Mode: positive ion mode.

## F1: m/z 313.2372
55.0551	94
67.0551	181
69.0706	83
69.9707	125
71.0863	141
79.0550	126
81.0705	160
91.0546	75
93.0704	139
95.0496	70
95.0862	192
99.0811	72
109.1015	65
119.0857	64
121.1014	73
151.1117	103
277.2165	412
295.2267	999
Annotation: C18H33O4+; most likely C18H32O4 as [M+H]+. No structure assigned. Collision energy 27.5.
Fragment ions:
55.0551: C4H7+
67.0551: C5H7+
69.0706: C5H9+
71.0863: C5H11+
79.0550: C6H7+
81.0705: C6H9+
91.0546: C7H7+
93.0704: C7H9+
95.0496: C6H7O+
95.0862: C7H11+
99.0811: C6H11O+
109.1015: C8H13+
119.0857: C9H11+
121.1014: C9H13+
151.1117: C10H15O+
277.2165: C18H29O2+ loss of 2 H2O
295.2267: C18H31O3+ loss of H2O

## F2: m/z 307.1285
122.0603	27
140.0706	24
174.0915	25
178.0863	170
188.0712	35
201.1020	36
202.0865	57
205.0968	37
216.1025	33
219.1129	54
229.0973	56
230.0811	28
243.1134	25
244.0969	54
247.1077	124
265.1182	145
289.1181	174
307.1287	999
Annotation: The ion is C15H19N2O5+. Collision energy 27.5.
Fragment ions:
122.0603: C7H8NO+
140.0706: C7H10NO2+
174.0915: C11H12NO+
178.0863: C10H12NO2+
188.0712: C11H10NO2+
201.1020: C12H13N2O+
202.0865: C12H12NO2+
205.0968: C11H13N2O2+
216.1025: C13H14NO2+ loss of C2H5NO3
219.1129: C12H15N2O2+ loss of C3H4O3
229.0973: C13H13N2O2+ loss of C2H6O3
230.0811: C13H12NO3+ loss of C2H7NO2
243.1134: C14H15N2O2+ loss of CH2O2 + H2O
244.0969: C14H14NO3+ loss of CH5NO2
247.1077: C13H15N2O3+ loss of C2H4O2
265.1182: C13H17N2O4+ loss of C2H2O
289.1181: C15H17N2O4+ loss of H2O
307.1287: precursor

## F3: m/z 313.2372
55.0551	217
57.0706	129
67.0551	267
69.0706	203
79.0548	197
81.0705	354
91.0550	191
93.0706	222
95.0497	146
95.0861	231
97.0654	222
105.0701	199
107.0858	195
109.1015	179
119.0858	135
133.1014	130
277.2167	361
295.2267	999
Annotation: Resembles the [M+H-H2O]+ spectrum of FA 18:2;O3 (m/z 311.2217); the precursor differs by +H2. Ion formula C18H33O4+. The link is tentative. Collision energy 27.5.
Fragment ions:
55.0551: C4H7+
57.0706: C4H9+
67.0551: C5H7+
69.0706: C5H9+
79.0548: C6H7+
81.0705: C6H9+
91.0550: C7H7+
93.0706: C7H9+
95.0497: C6H7O+
95.0861: C7H11+
97.0654: C6H9O+
105.0701: C8H9+
107.0858: C8H11+
109.1015: C8H13+
119.0858: C9H11+
133.1014: C10H13+
277.2167: C18H29O2+ loss of 2 H2O
295.2267: C18H31O3+ loss of H2O

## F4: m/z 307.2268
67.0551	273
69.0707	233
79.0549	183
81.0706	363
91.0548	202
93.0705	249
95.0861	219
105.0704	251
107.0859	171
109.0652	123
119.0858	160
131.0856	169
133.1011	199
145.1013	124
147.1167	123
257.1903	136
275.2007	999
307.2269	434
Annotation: The ion is C19H31O3+. Collision energy 27.5.
Fragment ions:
67.0551: C5H7+
69.0707: C5H9+
79.0549: C6H7+
81.0706: C6H9+
91.0548: C7H7+
93.0705: C7H9+
95.0861: C7H11+
105.0704: C8H9+
107.0859: C8H11+
109.0652: C7H9O+
119.0858: C9H11+
131.0856: C10H11+
133.1011: C10H13+
145.1013: C11H13+
147.1167: C11H15+
257.1903: C18H25O+ loss of CH6O2
275.2007: C18H27O2+ loss of CH4O
307.2269: precursor
Ranked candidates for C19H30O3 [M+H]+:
0.10 CCC=CCC1C(=O)C=CC1CCCCCCCC(=O)OC
0.90 none of these

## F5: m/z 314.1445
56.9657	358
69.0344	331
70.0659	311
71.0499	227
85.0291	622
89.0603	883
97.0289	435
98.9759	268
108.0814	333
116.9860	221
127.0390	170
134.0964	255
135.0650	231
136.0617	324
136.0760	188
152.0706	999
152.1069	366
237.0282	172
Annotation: The ion is C11H24NO9+. Collision energy 27.5.
Fragment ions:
69.0344: C4H5O+
71.0499: C4H7O+
85.0291: C4H5O2+
89.0603: C4H9O2+
97.0289: C5H5O2+
127.0390: C6H7O3+
135.0650: C5H11O4+
152.0706: C8H10NO2+
152.1069: C9H14NO+

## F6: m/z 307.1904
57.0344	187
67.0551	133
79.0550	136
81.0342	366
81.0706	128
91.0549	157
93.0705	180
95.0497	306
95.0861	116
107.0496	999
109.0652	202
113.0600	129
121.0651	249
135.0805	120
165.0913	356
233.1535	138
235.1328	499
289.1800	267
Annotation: The ion is C18H27O4+. Collision energy 27.5.
Fragment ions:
57.0344: C3H5O+
67.0551: C5H7+
79.0550: C6H7+
81.0342: C5H5O+
81.0706: C6H9+
91.0549: C7H7+
93.0705: C7H9+
95.0497: C6H7O+
95.0861: C7H11+
107.0496: C7H7O+
109.0652: C7H9O+
113.0600: C6H9O2+
121.0651: C8H9O+
135.0805: C9H11O+
165.0913: C10H13O2+
233.1535: C15H21O2+ loss of C3H6O2
235.1328: C14H19O3+ loss of C4H8O
289.1800: C18H25O3+ loss of H2O

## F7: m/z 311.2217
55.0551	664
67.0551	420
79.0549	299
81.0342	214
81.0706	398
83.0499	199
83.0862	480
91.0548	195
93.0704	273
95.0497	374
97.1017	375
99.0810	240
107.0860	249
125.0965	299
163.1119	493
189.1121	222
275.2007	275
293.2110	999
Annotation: The ion is C18H31O4+. Collision energy 27.5.
Fragment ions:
55.0551: C4H7+
67.0551: C5H7+
79.0549: C6H7+
81.0342: C5H5O+
81.0706: C6H9+
83.0499: C5H7O+
83.0862: C6H11+
91.0548: C7H7+
93.0704: C7H9+
95.0497: C6H7O+
97.1017: C7H13+
99.0810: C6H11O+
107.0860: C8H11+
125.0965: C8H13O+
163.1119: C11H15O+
189.1121: C9H17O4+
275.2007: C18H27O2+ loss of 2 H2O
293.2110: C18H29O3+ loss of H2O

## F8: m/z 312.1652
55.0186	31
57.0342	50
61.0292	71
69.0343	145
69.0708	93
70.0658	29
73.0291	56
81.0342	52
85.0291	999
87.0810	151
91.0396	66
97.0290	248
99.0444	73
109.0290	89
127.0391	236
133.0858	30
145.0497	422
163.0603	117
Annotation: C12H26NO8+; most likely C12H22O8 as [M+NH4]+. No structure assigned. Collision energy 27.5.
Fragment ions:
57.0342: C3H5O+
61.0292: C2H5O2+
69.0343: C4H5O+
69.0708: C5H9+
73.0291: C3H5O2+
81.0342: C5H5O+
85.0291: C4H5O2+
87.0810: C5H11O+
91.0396: C3H7O3+
97.0290: C5H5O2+
99.0444: C5H7O2+
109.0290: C6H5O2+
127.0391: C6H7O3+
145.0497: C6H9O4+
163.0603: C6H11O5+

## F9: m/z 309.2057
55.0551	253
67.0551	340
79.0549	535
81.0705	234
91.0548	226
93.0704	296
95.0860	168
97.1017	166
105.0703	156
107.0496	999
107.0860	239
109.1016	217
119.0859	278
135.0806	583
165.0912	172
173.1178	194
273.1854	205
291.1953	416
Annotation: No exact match. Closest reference: FA 18:4;O ([M+H]+ 293.2111), shifted by +15.9949 (+O). Ion C18H29O4+, neutral C18H28O4. Treat the relationship as a lead only. Collision energy 27.5.
Fragment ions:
55.0551: C4H7+
67.0551: C5H7+
79.0549: C6H7+
81.0705: C6H9+
91.0548: C7H7+
93.0704: C7H9+
95.0860: C7H11+
97.1017: C7H13+
105.0703: C8H9+
107.0496: C7H7O+
107.0860: C8H11+
109.1016: C8H13+
119.0859: C9H11+
135.0806: C9H11O+
165.0912: C10H13O2+
273.1854: C18H25O2+ loss of 2 H2O
291.1953: C18H27O3+ loss of H2O

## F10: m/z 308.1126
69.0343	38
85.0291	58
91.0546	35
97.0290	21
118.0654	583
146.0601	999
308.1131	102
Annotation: The ion is C15H18NO6+. Collision energy 27.5.
Fragment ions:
85.0291: C4H5O2+
118.0654: C8H8N+
146.0601: C9H8NO+
308.1131: precursor

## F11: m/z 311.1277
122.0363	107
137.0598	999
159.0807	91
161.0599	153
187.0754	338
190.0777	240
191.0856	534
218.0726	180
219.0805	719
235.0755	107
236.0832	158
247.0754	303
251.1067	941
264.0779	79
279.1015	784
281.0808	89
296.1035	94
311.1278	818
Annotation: The ion is C19H19O4+. Collision energy 27.5.
Fragment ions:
122.0363: C7H6O2+•
137.0598: C8H9O2+
159.0807: C11H11O+
161.0599: C10H9O2+
187.0754: C12H11O2+
190.0777: C15H10+•
191.0856: C15H11+
218.0726: C16H10O+•
219.0805: C16H11O+ loss of C3H8O3
235.0755: C16H11O2+ loss of C3H8O2
236.0832: C16H12O2+•
247.0754: C17H11O2+ loss of C2H8O2
251.1067: C17H15O2+ loss of C2H4O2
279.1015: C18H15O3+ loss of CH4O
281.0808: C17H13O4+ loss of C2H6
311.1278: precursor

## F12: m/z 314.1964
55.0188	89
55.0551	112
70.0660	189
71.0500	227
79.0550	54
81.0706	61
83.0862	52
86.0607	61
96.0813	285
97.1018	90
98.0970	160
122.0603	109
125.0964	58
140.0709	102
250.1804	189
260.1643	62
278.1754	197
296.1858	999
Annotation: C16H28NO5+; most likely C16H27NO5 as [M+H]+. No structure assigned. Collision energy 27.5.
Fragment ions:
55.0188: C3H3O+
55.0551: C4H7+
70.0660: C4H8N+
71.0500: C4H7O+
79.0550: C6H7+
81.0706: C6H9+
83.0862: C6H11+
86.0607: C4H8NO+
96.0813: C6H10N+
97.1018: C7H13+
98.0970: C6H12N+
122.0603: C7H8NO+
125.0964: C8H13O+
140.0709: C7H10NO2+
250.1804: C15H24NO2+ loss of CH2O2 + H2O
260.1643: C16H22NO2+ loss of 3 H2O
278.1754: C16H24NO3+ loss of 2 H2O
296.1858: C16H26NO4+ loss of H2O

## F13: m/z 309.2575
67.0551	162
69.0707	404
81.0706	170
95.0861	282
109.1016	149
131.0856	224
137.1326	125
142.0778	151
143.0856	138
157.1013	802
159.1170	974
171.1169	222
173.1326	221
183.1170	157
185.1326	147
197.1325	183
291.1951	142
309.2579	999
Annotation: The ion is C23H33+. Collision energy 27.5.
Fragment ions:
67.0551: C5H7+
69.0707: C5H9+
81.0706: C6H9+
95.0861: C7H11+
109.1016: C8H13+
131.0856: C10H11+
137.1326: C10H17+
142.0778: C11H10+•
143.0856: C11H11+
157.1013: C12H13+
159.1170: C12H15+
171.1169: C13H15+
173.1326: C13H17+
183.1170: C14H15+
185.1326: C14H17+
197.1325: C15H17+
309.2579: precursor

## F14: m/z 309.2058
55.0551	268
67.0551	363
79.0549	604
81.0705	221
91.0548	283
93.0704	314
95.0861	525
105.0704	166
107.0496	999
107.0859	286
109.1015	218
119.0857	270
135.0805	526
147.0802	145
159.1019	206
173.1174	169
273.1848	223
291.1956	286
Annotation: The ion is C18H29O4+. Collision energy 27.5.
Fragment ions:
55.0551: C4H7+
67.0551: C5H7+
79.0549: C6H7+
81.0705: C6H9+
91.0548: C7H7+
93.0704: C7H9+
95.0861: C7H11+
105.0704: C8H9+
107.0496: C7H7O+
107.0859: C8H11+
109.1015: C8H13+
119.0857: C9H11+
135.0805: C9H11O+
147.0802: C10H11O+
159.1019: C8H15O3+
173.1174: C9H17O3+
273.1848: C18H25O2+ loss of 2 H2O
291.1956: C18H27O3+ loss of H2O

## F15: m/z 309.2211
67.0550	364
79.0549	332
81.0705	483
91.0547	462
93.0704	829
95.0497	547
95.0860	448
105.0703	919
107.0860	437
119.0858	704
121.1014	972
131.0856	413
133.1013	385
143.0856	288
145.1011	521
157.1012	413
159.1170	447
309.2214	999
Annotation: The ion is C22H29O+. Collision energy 27.5.
Fragment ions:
67.0550: C5H7+
79.0549: C6H7+
81.0705: C6H9+
91.0547: C7H7+
93.0704: C7H9+
95.0497: C6H7O+
95.0860: C7H11+
105.0703: C8H9+
107.0860: C8H11+
119.0858: C9H11+
121.1014: C9H13+
131.0856: C10H11+
133.1013: C10H13+
143.0856: C11H11+
145.1011: C11H13+
157.1012: C12H13+
159.1170: C12H15+
309.2214: precursor

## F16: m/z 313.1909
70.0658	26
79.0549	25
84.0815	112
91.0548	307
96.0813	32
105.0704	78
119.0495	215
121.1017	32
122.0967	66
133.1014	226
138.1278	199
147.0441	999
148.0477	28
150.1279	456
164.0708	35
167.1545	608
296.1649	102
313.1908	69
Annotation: The ion is C19H25N2O2+. Likely class: Cinnamic acids and derivatives. Collision energy 27.5.
Fragment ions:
84.0815: C5H10N+
91.0548: C7H7+
105.0704: C8H9+
119.0495: C8H7O+
122.0967: C8H12N+
133.1014: C10H13+
138.1278: C9H16N+
147.0441: C9H7O2+
150.1279: C10H16N+
167.1545: C10H19N2+
296.1649: C19H22NO2+ loss of NH3
313.1908: precursor

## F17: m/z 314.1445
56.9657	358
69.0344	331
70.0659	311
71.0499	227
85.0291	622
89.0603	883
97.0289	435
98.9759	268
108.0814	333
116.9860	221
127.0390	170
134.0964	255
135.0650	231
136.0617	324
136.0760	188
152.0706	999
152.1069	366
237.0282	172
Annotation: The ion is C11H24NO9+. Collision energy 27.5.
Fragment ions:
69.0344: C4H5O+
71.0499: C4H7O+
85.0291: C4H5O2+
89.0603: C4H9O2+
97.0289: C5H5O2+
127.0390: C6H7O3+
135.0650: C5H11O4+
152.0706: C8H10NO2+
152.1069: C9H14NO+

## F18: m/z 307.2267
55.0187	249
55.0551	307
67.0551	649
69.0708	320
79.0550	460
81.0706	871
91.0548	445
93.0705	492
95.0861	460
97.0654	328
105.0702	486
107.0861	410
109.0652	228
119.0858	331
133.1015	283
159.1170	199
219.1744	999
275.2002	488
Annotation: The ion is C19H31O3+. Collision energy 27.5.
Fragment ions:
55.0187: C3H3O+
55.0551: C4H7+
67.0551: C5H7+
69.0708: C5H9+
79.0550: C6H7+
81.0706: C6H9+
91.0548: C7H7+
93.0705: C7H9+
95.0861: C7H11+
97.0654: C6H9O+
105.0702: C8H9+
107.0861: C8H11+
109.0652: C7H9O+
119.0858: C9H11+
133.1015: C10H13+
159.1170: C12H15+
219.1744: C15H23O+ loss of C4H8O2

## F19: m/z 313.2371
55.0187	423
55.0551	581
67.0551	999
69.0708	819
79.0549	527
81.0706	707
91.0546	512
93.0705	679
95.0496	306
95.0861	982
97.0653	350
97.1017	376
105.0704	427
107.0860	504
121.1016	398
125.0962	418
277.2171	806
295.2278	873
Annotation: The ion is C18H33O4+. Collision energy 27.5.
Fragment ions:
55.0187: C3H3O+
55.0551: C4H7+
67.0551: C5H7+
69.0708: C5H9+
79.0549: C6H7+
81.0706: C6H9+
91.0546: C7H7+
93.0705: C7H9+
95.0496: C6H7O+
95.0861: C7H11+
97.0653: C6H9O+
97.1017: C7H13+
105.0704: C8H9+
107.0860: C8H11+
121.1016: C9H13+
125.0962: C8H13O+
277.2171: C18H29O2+ loss of 2 H2O
295.2278: C18H31O3+ loss of H2O

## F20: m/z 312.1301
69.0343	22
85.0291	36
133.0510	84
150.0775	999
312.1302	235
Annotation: C12H18N5O5+; most likely C12H17N5O5 as [M+H]+. No structure assigned. Collision energy 27.5.
Fragment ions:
133.0510: C6H5N4+
150.0775: C6H8N5+
312.1302: precursor

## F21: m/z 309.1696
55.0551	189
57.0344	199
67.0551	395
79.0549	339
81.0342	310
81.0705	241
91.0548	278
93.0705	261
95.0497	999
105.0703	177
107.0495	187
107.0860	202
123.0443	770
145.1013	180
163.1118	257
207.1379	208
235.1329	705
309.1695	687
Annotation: The ion is C17H25O5+. Collision energy 27.5.
Fragment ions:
55.0551: C4H7+
57.0344: C3H5O+
67.0551: C5H7+
79.0549: C6H7+
81.0342: C5H5O+
81.0705: C6H9+
91.0548: C7H7+
93.0705: C7H9+
95.0497: C6H7O+
105.0703: C8H9+
107.0495: C7H7O+
107.0860: C8H11+
123.0443: C7H7O2+
145.1013: C11H13+
163.1118: C11H15O+
207.1379: C13H19O2+
235.1329: C14H19O3+ loss of C3H6O2
309.1695: precursor

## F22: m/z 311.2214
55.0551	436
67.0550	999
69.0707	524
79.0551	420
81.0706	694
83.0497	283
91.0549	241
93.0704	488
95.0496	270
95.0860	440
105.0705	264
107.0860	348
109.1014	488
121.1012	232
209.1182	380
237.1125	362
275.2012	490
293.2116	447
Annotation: The ion is C18H31O4+. Collision energy 27.5.
Fragment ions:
55.0551: C4H7+
67.0550: C5H7+
69.0707: C5H9+
79.0551: C6H7+
81.0706: C6H9+
83.0497: C5H7O+
91.0549: C7H7+
93.0704: C7H9+
95.0496: C6H7O+
95.0860: C7H11+
105.0705: C8H9+
107.0860: C8H11+
109.1014: C8H13+
121.1012: C9H13+
209.1182: C12H17O3+
275.2012: C18H27O2+ loss of 2 H2O
293.2116: C18H29O3+ loss of H2O

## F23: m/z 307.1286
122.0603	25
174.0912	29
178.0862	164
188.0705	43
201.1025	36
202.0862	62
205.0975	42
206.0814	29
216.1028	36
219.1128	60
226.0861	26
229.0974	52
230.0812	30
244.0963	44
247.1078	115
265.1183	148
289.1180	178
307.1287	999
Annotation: The ion is C15H19N2O5+. Collision energy 27.5.
Fragment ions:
122.0603: C7H8NO+
174.0912: C11H12NO+
178.0862: C10H12NO2+
188.0705: C11H10NO2+
201.1025: C12H13N2O+
202.0862: C12H12NO2+
205.0975: C11H13N2O2+
206.0814: C11H12NO3+
216.1028: C13H14NO2+ loss of C2H5NO3
219.1128: C12H15N2O2+ loss of C3H4O3
226.0861: C14H12NO2+ loss of CH7NO3
229.0974: C13H13N2O2+ loss of C2H6O3
230.0812: C13H12NO3+ loss of C2H7NO2
247.1078: C13H15N2O3+ loss of C2H4O2
265.1183: C13H17N2O4+ loss of C2H2O
289.1180: C15H17N2O4+ loss of H2O
307.1287: precursor

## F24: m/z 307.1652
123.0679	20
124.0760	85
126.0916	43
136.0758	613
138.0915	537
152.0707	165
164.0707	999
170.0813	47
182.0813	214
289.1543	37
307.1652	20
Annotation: The ion is C16H23N2O4+. Collision energy 27.5.
Fragment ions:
124.0760: C7H10NO+
126.0916: C7H12NO+
136.0758: C8H10NO+
138.0915: C8H12NO+
152.0707: C8H10NO2+
164.0707: C9H10NO2+
170.0813: C8H12NO3+
182.0813: C9H12NO3+
307.1652: precursor

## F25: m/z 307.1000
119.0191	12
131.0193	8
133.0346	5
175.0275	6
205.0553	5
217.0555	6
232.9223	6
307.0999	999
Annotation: No confident match or formula. Collision energy 27.5.

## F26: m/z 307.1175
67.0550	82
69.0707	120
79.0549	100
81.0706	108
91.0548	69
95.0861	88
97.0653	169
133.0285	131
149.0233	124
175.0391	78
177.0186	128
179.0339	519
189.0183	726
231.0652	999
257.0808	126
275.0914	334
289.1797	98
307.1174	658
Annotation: C16H19O6+; most likely C16H18O6 as [M+H]+. No structure assigned. Collision energy 27.5.
Fragment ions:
67.0550: C5H7+
69.0707: C5H9+
79.0549: C6H7+
81.0706: C6H9+
91.0548: C7H7+
95.0861: C7H11+
97.0653: C6H9O+
133.0285: C8H5O2+
149.0233: C8H5O3+
175.0391: C10H7O3+
177.0186: C9H5O4+
179.0339: C9H7O4+
231.0652: C13H11O4+ loss of C3H8O2
257.0808: C15H13O4+ loss of CH6O2
275.0914: C15H15O5+ loss of CH4O
307.1174: precursor

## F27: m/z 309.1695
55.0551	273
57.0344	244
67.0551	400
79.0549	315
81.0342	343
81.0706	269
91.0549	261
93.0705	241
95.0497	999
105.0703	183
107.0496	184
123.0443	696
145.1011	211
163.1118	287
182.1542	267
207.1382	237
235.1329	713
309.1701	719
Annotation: The ion is C17H25O5+. Collision energy 27.5.
Fragment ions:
55.0551: C4H7+
57.0344: C3H5O+
67.0551: C5H7+
79.0549: C6H7+
81.0342: C5H5O+
81.0706: C6H9+
91.0549: C7H7+
93.0705: C7H9+
95.0497: C6H7O+
105.0703: C8H9+
107.0496: C7H7O+
123.0443: C7H7O2+
145.1011: C11H13+
163.1118: C11H15O+
207.1382: C13H19O2+
235.1329: C14H19O3+ loss of C3H6O2
309.1701: precursor

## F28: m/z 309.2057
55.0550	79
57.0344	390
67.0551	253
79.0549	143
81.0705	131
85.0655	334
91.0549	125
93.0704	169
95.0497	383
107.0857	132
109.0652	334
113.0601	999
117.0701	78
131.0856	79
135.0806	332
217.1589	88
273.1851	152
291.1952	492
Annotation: The ion is C18H29O4+. Collision energy 27.5.
Fragment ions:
55.0550: C4H7+
57.0344: C3H5O+
67.0551: C5H7+
79.0549: C6H7+
81.0705: C6H9+
85.0655: C5H9O+
91.0549: C7H7+
93.0704: C7H9+
95.0497: C6H7O+
107.0857: C8H11+
109.0652: C7H9O+
113.0601: C6H9O2+
117.0701: C9H9+
131.0856: C10H11+
135.0806: C9H11O+
217.1589: C15H21O+ loss of C3H8O3
273.1851: C18H25O2+ loss of 2 H2O
291.1952: C18H27O3+ loss of H2O
Ranked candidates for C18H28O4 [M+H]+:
0.11 9-L1-PhytoP (LMFA02030005), CCC1=C(C=CC(O)CCCCCCCC(=O)O)CCC1=O
0.89 none of these

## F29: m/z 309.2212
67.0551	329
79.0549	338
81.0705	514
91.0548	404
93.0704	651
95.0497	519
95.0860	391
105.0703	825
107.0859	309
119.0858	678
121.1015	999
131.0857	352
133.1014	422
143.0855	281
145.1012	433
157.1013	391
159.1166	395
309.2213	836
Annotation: The ion is C22H29O+. Collision energy 27.5.
Fragment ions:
67.0551: C5H7+
79.0549: C6H7+
81.0705: C6H9+
91.0548: C7H7+
93.0704: C7H9+
95.0497: C6H7O+
95.0860: C7H11+
105.0703: C8H9+
107.0859: C8H11+
119.0858: C9H11+
121.1015: C9H13+
131.0857: C10H11+
133.1014: C10H13+
143.0855: C11H11+
145.1012: C11H13+
157.1013: C12H13+
159.1166: C12H15+
309.2213: precursor
Ranked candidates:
0.19 CC(C=CC=C(C)C=CC1C(C)=CC(O)CC1(C)C)=CC=CC=O as [M+H-H2O]+
0.11 CC(C=CC=C(C)C=CC=CC1=C(C)C=CCC1(C)C)=CC=O as [M+H]+
0.04 2,6,11,15-tetramethyloctadeca-2,4,6,8,10,12,14,16-octaenal, CC=CC(C)=CC=CC(C)=CC=CC=C(C)C=CC=C(C)C=O as [M+H]+
0.66 none of these

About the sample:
Source given for the study: Hydrangea macrophylla
Acquired on: Q Exactive
Project: Reference metabolome of Hydrangea macrophylla, several tissues, redundant spectra removed
